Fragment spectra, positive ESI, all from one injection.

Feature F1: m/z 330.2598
> 95.0844 6 C7H11+
> 97.0643 6 C6H9O+
> 97.0999 17 C7H13+
> 107.0845 7 C8H11+
> 121.1003 9 C9H13+
> 130.0852 7
> 132.1011 100 C6H14NO2+
> 133.1042 7
> 163.1484 10 C12H19+
What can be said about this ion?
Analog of 3-hydroxy-C12 homoserine lactone (CCCCCCCCCC(O)CC(=O)NC1CCOC1=O); mass difference +30.0470, +C2H6. That gives C18H35NO4 ([M+H]+). Treat the relationship as a lead only. Retention time: 9.7 min.

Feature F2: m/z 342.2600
> 95.0841 33 C7H11+
> 97.1000 7 C7H13+
> 105.0689 6 C8H9+
> 109.0999 20 C8H13+
> 119.0849 9 C9H11+
> 123.1163 5 C9H15+
> 130.0852 9 C6H12NO2+
> 132.1012 100 C6H14NO2+
> 133.1028 9
> 175.1482 7 C13H19+
> 278.2486 8 C18H32NO+ (loss of CH2O2 + H2O)
> 324.2521 7 C19H34NO3+ (loss of H2O)
What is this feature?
Best ion formula, uncertain: C19H36NO4+. Retention time: 9.8 min.

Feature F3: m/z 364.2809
> 103.0525 5 C8H7+
> 121.0639 100 C8H9O+
> 122.0675 6
> 138.0908 14 C8H12NO+
> 164.0701 9 C9H10NO2+
> 346.2747 13 C22H36NO2+ (loss of H2O)
Annotation?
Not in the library, but it fragments like 3-hydroxytetradecanoyl dopamine (CCCCCCCCCCCC(O)CC(=O)NCCc1ccc(O)c(O)c1) offset by -15.9949 = -O. Ion C22H38NO3+, neutral C22H37NO3. Most simply one oxygen fewer (a deoxy form), position undetermined. The formula is firmer than the structure. Retention time: 10.6 min.

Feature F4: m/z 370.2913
> 95.0842 27 C7H11+
> 97.0998 10 C7H13+
> 109.1003 13 C8H13+
> 123.1163 10 C9H15+
> 130.0854 5 C6H12NO2+
> 132.1010 100 C6H14NO2+
> 133.1033 8
> 147.1159 4 C11H15+
> 306.2791 4 C20H36NO+ (loss of CH2O2 + H2O)
What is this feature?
Best ion formula, uncertain: C21H40NO4+. Class: Carboxylic acids and derivatives. Retention time: 10.7 min.

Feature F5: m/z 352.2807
> 95.0845 46 C7H11+
> 97.0992 15 C7H13+
> 105.0695 6 C8H9+
> 109.0997 14 C8H13+
> 111.1159 6 C8H15+
> 119.0843 6 C9H11+
> 121.1000 11 C9H13+
> 123.0788 7
> 123.1166 10 C9H15+
> 132.1013 100 C6H14NO2+
> 133.1012 10 C10H13+
> 135.1165 8 C10H15+
> 147.1154 11 C11H15+
> 188.0201 4
> 193.1963 4
> 203.1825 6
> 306.2782 6 C20H36NO+ (loss of CH2O2)
Identity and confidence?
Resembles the [M+H]+ spectrum of FA 15:2 amide of alanine (m/z 310.2377); the precursor differs by +C3H6. Likely C21H37NO3, observed as [M+H]+. The link is tentative. Retention time: 10.7 min.

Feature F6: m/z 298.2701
> 95.0842 26 C7H11+
> 97.1001 8 C7H13+
> 109.1000 18 C8H13+
> 123.1158 9 C9H15+
> 238.2527 100 C16H32N+ (loss of C2H4O2)
> 239.2561 16
> 256.2634 4
> 280.2635 80 C18H34NO+ (loss of H2O)
> 281.2663 16
> 298.2733 25 C18H36NO2+ (precursor)
Best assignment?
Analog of N-(10-hydroxy-10-methylundecyl)acetamide (CC(=O)NCCCCCCCCCC(C)(C)O); mass difference +54.0470, +C4H6. So [M+H]+ of C18H35NO2. Treat the relationship as a lead only. Retention time: 10.8 min.

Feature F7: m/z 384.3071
> 95.0849 14 C7H11+
> 109.1003 10 C8H13+
> 119.0858 5 C9H11+
> 130.0855 5 C6H12NO2+
> 132.1012 100 C6H14NO2+
> 133.1029 8
What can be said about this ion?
Best ion formula, uncertain: C22H42NO4+. Class: Carboxylic acids and derivatives. Retention time: 11.4 min.

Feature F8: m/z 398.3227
> 95.0841 18 C7H11+
> 109.1003 10 C8H13+
> 130.0860 5 C6H12NO2+
> 132.1010 100 C6H14NO2+
> 133.1029 9
> 380.3150 9 C23H42NO3+ (loss of H2O)
What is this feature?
Ion formula C23H44NO4+; adduct and structure open. Class: Carboxylic acids and derivatives. Retention time: 11.7 min.

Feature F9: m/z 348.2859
> 105.0686 100 C8H9+
> 106.0717 8
> 122.0955 24 C8H12N+
> 148.0747 14 C9H10NO+
> 330.2791 19 C22H36NO+ (loss of H2O)
> 331.2834 4
Best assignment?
Ion formula C22H38NO2+; adduct and structure open. Class: Fatty Acyls. Retention time: 11.8 min.

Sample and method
Source: Photorhabdus or Xenorhabdus
MS platform: impact
Preparation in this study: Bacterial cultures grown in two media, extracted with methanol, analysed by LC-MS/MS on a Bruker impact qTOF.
Material: bacterial culture extract
Method: Bruker impact qTOF LC-MS/MS
Extract: methanol
Title: PhotoXeno Thai screen
